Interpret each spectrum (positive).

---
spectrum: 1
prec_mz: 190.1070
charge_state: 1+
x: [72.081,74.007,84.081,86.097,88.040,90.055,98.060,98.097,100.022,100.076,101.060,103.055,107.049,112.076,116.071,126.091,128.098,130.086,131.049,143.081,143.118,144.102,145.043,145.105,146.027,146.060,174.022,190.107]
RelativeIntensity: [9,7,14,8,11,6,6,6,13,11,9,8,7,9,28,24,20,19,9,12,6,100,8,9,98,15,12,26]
assignment: ["C4H10N+",null,"C5H10N+","C5H12N+","C3H6NO2+","C3H8NO2+","C5H8NO+ loss of C3H8O3","C6H12N+ loss of C2H4O4",null,"C5H10NO+ loss of C3H6O3","C5H9O2+ loss of C3H7NO2",null,"C7H7O+ loss of CH9NO3","C6H10NO+ loss of C2H6O3","C5H10NO2+ loss of C3H6O2","C7H12NO+ loss of CH2O2 + H2O",null,"C6H12NO2+ loss of C2H4O2",null,null,null,"C7H14NO2+ loss of CH2O2",null,null,null,null,null,"C8H16NO4+ precursor"]
Result: The ion is C8H16NO4+. tR 4.6 min. Energy setting: 30.

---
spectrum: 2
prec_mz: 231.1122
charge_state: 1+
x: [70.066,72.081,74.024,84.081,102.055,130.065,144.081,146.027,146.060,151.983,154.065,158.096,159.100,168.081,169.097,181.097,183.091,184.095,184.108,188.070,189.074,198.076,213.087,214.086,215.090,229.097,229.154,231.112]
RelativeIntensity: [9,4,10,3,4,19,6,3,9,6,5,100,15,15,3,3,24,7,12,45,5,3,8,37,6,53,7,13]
assignment: [null,null,"C2H4NO2+",null,"C4H8NO2+","C9H8N+","C10H10N+ loss of C3H5NO2",null,"C9H8NO+ loss of C4H7NO",null,"C11H8N+ loss of C2H7NO2","C11H12N+ loss of C2H3NO2",null,"C12H10N+ loss of CH5NO2",null,null,null,null,null,"C11H10NO2+ loss of C2H5N",null,null,null,"C13H12NO2+ loss of NH3",null,null,null,"C13H15N2O2+ precursor"]
Result: C13H14N2O2, [M+H]+: Tetrahydroharman-3-carboxylic acid or an isomer (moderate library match). CC1NC(C(=O)O)Cc2c1[nH]c1ccccc21. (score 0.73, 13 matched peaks). tR 4.7 min. Energy setting: 30.

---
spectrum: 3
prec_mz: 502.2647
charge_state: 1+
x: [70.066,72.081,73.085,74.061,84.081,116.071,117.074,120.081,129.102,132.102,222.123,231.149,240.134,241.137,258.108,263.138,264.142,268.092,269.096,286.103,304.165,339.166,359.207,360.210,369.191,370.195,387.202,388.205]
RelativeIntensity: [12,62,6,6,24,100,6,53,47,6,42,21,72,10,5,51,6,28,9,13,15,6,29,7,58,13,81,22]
assignment: ["C4H8N+","C4H10N+",null,"C3H8NO+","C5H10N+","C5H10NO2+",null,"C8H10N+","C6H13N2O+","C6H14NO2+","C11H16N3O2+","C14H19N2O+","C11H18N3O3+",null,"C10H16N3O5+",null,null,"C11H14N3O5+",null,"C11H16N3O6+","C16H22N3O3+","C15H23N4O5+","C19H27N4O3+",null,"C20H25N4O3+",null,"C20H27N4O4+",null]
Result: C25H36N5O6+; most likely C25H35N5O6 as [M+H]+. No structure assigned. tR 4.6 min. Energy setting: 30.
Possible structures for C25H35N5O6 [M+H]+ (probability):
20% NCCCCC(NC(=O)C1CCC(=O)N1)C(=O)NC(Cc1ccccc1)C(=O)N1CCCC1C(=O)O (in silico)
80% something else

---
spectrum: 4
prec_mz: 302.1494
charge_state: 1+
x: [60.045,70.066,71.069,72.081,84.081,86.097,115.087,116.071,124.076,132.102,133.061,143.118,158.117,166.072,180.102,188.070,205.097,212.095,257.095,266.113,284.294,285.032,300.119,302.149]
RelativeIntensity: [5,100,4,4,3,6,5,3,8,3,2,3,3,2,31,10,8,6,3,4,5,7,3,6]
assignment: ["C2H6NO+","C4H8N+",null,null,null,"C5H12N+","C5H11N2O+",null,"C7H10NO+",null,null,null,null,null,"C10H14NO2+","C11H10NO2+","C11H13N2O2+ loss of C5H7NO",null,null,null,null,null,null,"C16H20N3O3+ precursor"]
Result: C16H20N3O3+; most likely C16H19N3O3 as [M+H]+. No structure assigned. Likely class: Carboxylic acids and derivatives. tR 4.7 min. Energy setting: 30.
Possible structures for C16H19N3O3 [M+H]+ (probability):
50% prolyltryptophan, O=C(O)C(Cc1c[nH]c2ccccc12)NC(=O)C1CCCN1
50% something else

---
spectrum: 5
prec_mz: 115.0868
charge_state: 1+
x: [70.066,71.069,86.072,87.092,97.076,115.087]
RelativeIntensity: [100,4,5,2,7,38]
assignment: ["C4H8N+ loss of CH3NO",null,null,null,"C5H9N2+ loss of H2O","C5H11N2O+ precursor"]
Result: The ion is C5H11N2O+. tR 4.6 min. Energy setting: 30.

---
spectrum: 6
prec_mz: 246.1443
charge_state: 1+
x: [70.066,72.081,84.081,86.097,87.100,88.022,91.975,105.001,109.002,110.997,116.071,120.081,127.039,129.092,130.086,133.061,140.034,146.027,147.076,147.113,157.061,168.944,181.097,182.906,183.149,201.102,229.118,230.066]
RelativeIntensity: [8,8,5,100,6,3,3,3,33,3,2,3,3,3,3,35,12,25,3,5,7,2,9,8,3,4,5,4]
assignment: ["C4H8N+","C4H10N+","C5H10N+","C5H12N+",null,null,null,null,null,null,null,null,null,null,null,"C4H9N2O3+",null,null,null,"C6H15N2O2+ loss of C4H5NO2","C6H9N2O3+ loss of C4H11NO",null,"C9H13N2O2+ loss of CH7NO2",null,null,null,"C10H17N2O4+ loss of NH3",null]
Result: C10H20N3O4+; most likely C10H19N3O4 as [M+H]+. No structure assigned. tR 4.6 min. Energy setting: 30.

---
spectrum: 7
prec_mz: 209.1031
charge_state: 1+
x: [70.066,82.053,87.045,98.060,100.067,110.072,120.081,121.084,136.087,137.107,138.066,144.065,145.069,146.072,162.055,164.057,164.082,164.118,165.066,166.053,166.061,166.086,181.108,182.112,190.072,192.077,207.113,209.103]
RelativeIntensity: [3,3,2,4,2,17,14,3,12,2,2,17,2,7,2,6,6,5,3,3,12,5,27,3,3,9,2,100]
assignment: ["C4H8N+",null,"C4H7O2+","C5H8NO+",null,"C5H8N3+ loss of C4H5NO2","C8H10N+ loss of CH3N3O2",null,"C7H10N3+ loss of C2H3NO2","C8H13N2+ loss of CN2O2","C6H8N3O+ loss of C3H5NO",null,null,"C8H8N3+ loss of CH5NO2",null,null,"C8H10N3O+ loss of CH3NO",null,"C8H9N2O2+ loss of CH4N2",null,"C7H8N3O2+ loss of C2H5N",null,"C8H13N4O+ loss of CO",null,null,"C9H10N3O2+ loss of NH3",null,"C9H13N4O2+ precursor"]
Result: Tentative composition C9H13N4O2+. tR 4.6 min. Energy setting: 30.

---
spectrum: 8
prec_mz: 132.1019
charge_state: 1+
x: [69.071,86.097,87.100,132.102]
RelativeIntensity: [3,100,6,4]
assignment: [null,"C5H12N+ loss of CH2O2",null,"C6H14NO2+ precursor"]
Result: C6H14NO2+; most likely C6H13NO2 as [M+H]+. No structure assigned. tR 4.6 min. Energy setting: 30.
Possible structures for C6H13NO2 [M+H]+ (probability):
42% Isoleucine, CCC(C)C(N)C(=O)O
58% something else

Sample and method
Source: Mus musculus gut microbiota
Mass spectrometer: Thermo Q Exactive Orbitrap
Sample metadata: time: 24 h; dose: 4 g/L; method: HILIC positive mode; treatment: 13C-cellulose; material: culture medium of fecal microbiota; matrix: Media
Project: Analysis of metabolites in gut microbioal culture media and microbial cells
